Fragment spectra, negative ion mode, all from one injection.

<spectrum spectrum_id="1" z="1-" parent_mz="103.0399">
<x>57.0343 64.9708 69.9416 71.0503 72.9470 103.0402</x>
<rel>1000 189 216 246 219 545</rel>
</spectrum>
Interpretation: The ion is C4H7O3-. It comes off at 22.6 min. CE 40.

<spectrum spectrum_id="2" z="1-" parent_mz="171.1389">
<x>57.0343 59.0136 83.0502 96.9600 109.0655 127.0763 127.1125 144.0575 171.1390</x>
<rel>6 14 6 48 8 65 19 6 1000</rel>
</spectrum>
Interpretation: C10H19O2-; most likely C10H20O2 as [M-H]-. No structure assigned. It comes off at 22.6 min. CE 40.

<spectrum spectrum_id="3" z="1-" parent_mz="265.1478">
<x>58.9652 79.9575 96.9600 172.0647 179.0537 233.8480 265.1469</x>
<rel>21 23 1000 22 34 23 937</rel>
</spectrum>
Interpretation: C12H25O4S-; most likely C12H26O4S as [M-H]-. No structure assigned. Likely class: Organic sulfuric acids and derivatives. It comes off at 22.6 min. CE 40.
Possible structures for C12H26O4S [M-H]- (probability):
  Dodecyl sulfate, CCCCCCCCCCCCOS(=O)(=O)O 0.29
  dodecan-5-yl hydrogen sulfate, CCCCCCCC(CCCC)OS(=O)(=O)O 0.06
  dodecan-6-yl hydrogen sulfate, CCCCCCC(CCCCC)OS(=O)(=O)O 0.06
  7-methylundecyl hydrogen sulfate, CCCCC(C)CCCCCCOS(=O)(=O)O 0.05
  something else 0.54

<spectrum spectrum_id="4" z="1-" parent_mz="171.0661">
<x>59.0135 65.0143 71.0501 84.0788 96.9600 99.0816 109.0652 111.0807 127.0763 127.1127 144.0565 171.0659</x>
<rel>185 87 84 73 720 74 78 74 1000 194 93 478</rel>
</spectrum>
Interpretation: The ion is C8H11O4-. It comes off at 22.5 min. CE 40.

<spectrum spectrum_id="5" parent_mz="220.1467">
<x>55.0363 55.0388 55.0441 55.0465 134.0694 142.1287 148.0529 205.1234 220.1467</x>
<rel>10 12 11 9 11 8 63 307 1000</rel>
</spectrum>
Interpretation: Unassigned. It comes off at 22.7 min. CE 40.

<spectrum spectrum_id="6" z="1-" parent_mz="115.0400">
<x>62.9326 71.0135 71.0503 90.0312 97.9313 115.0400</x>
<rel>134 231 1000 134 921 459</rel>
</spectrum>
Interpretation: C5H7O3-; most likely C5H8O3 as [M-H]-. No structure assigned. It comes off at 22.7 min. CE 40.
Possible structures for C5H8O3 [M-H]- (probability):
  3-Oxopentanoic acid, CCC(=O)CC(=O)O 0.30
  Levulinic acid, CC(=O)CCC(=O)O 0.07
  5-oxopentanoate, O=CCCCC(=O)O 0.05
  4-hydroxypent-3-enoic acid, CC(O)=CCC(=O)O 0.03
  something else 0.55

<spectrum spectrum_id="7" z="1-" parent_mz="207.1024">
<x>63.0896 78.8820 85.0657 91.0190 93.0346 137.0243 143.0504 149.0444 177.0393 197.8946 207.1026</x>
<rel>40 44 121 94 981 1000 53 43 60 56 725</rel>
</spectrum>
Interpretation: C12H15O3-; most likely C12H16O3 as [M-H]-. No structure assigned. It comes off at 22.5 min. CE 40.
Possible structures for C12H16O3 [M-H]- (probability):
  Isoamyl salicylate, CC(C)CCOC(=O)c1ccccc1O 0.36
  Amyl salicylate, CCCCCOC(=O)c1ccccc1O 0.21
  2-methylbutyl 2-hydroxybenzoate, CCC(C)COC(=O)c1ccccc1O 0.04
  something else 0.39

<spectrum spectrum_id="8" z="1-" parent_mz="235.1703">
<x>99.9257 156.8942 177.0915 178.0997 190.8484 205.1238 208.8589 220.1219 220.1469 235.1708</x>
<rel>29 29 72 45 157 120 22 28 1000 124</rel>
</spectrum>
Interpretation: C15H23O2-; most likely C15H24O2 as [M-H]-. No structure assigned. It comes off at 22.7 min. CE 40.
Possible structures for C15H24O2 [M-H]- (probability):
  2,6-di-tert-butyl-4-methoxyphenol, COc1cc(C(C)(C)C)c(O)c(C(C)(C)C)c1 0.31
  2,5-Di-tert-butyl-4-methoxyphenol, COc1cc(C(C)(C)C)c(O)cc1C(C)(C)C 0.16
  something else 0.53

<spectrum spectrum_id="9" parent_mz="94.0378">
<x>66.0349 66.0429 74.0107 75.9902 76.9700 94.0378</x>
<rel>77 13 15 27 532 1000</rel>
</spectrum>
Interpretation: No confident match or formula. It comes off at 22.6 min. CE 40.

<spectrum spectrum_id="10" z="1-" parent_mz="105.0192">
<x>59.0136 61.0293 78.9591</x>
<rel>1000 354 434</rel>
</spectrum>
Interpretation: The ion is C3H5O4-. It comes off at 22.6 min. CE 40.

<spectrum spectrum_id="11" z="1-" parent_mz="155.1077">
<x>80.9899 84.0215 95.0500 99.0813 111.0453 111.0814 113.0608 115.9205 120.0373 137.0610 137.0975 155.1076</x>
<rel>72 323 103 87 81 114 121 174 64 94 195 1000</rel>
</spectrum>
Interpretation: C9H15O2-; most likely C9H16O2 as [M-H]-. No structure assigned. Likely class: Fatty Acyls. It comes off at 22.7 min. CE 40.
Possible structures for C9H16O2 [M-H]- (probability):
  4-Hydroxynonenal, CCCCCC(O)C=CC=O 0.35
  something else 0.65

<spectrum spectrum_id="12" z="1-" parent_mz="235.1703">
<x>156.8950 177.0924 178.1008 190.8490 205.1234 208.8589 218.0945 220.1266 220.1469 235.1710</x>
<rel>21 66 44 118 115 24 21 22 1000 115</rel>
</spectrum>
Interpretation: C15H23O2-; most likely C15H24O2 as [M-H]-. No structure assigned. Likely class: Phenols. It comes off at 22.5 min. CE 40.
Possible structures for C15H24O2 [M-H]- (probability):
  2,6-di-tert-butyl-4-methoxyphenol, COc1cc(C(C)(C)C)c(O)c(C(C)(C)C)c1 0.31
  2,5-Di-tert-butyl-4-methoxyphenol, COc1cc(C(C)(C)C)c(O)cc1C(C)(C)C 0.16
  something else 0.53

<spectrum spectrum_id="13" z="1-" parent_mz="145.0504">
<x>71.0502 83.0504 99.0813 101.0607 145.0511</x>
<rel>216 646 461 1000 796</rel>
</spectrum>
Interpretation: The ion is C6H9O4-. It comes off at 22.6 min. CE 40.

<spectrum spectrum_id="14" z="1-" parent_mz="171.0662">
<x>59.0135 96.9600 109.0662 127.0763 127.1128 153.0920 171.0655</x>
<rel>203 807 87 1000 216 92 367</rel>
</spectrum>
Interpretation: The ion is C8H11O4-. It comes off at 22.7 min. CE 40.

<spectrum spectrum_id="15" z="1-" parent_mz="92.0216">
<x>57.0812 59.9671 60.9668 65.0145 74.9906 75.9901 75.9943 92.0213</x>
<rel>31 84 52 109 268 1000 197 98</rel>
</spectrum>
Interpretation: No confident match or formula. It comes off at 22.6 min. CE 40.

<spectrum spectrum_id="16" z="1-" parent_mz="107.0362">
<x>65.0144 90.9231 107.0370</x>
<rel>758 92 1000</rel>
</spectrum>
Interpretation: C4H3N4-; most likely C4H4N4 as [M-H]-. No structure assigned. It comes off at 22.5 min. CE 40.

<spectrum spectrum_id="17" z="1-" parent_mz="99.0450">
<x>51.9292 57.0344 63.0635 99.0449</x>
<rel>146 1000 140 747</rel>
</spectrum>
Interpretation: C5H7O2-; most likely C5H8O2 as [M-H]-. No structure assigned. It comes off at 22.5 min. CE 40.
Possible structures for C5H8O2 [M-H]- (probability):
  4-hydroxy-3-penten-2-one, CC(=O)C=C(C)O 0.15
  Acetylacetone, CC(=O)CC(C)=O 0.07
  CCC(=O)C(C)=O 0.03
  something else 0.75

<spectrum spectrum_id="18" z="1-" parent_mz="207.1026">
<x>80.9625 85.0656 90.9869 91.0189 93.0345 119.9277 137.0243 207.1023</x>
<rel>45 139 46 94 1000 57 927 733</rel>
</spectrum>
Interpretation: C12H15O3-; most likely C12H16O3 as [M-H]-. No structure assigned. Likely class: Benzene and substituted derivatives. It comes off at 22.7 min. CE 40.
Possible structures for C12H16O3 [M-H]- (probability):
  Isoamyl salicylate, CC(C)CCOC(=O)c1ccccc1O 0.35
  Amyl salicylate, CCCCCOC(=O)c1ccccc1O 0.21
  2-methylbutyl 2-hydroxybenzoate, CCC(C)COC(=O)c1ccccc1O 0.04
  something else 0.40

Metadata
Acquired on: Thermo Q Exactive HF-X Orbitrap
Run type: pooled QC
Method: data-dependent MS/MS, negative mode
Run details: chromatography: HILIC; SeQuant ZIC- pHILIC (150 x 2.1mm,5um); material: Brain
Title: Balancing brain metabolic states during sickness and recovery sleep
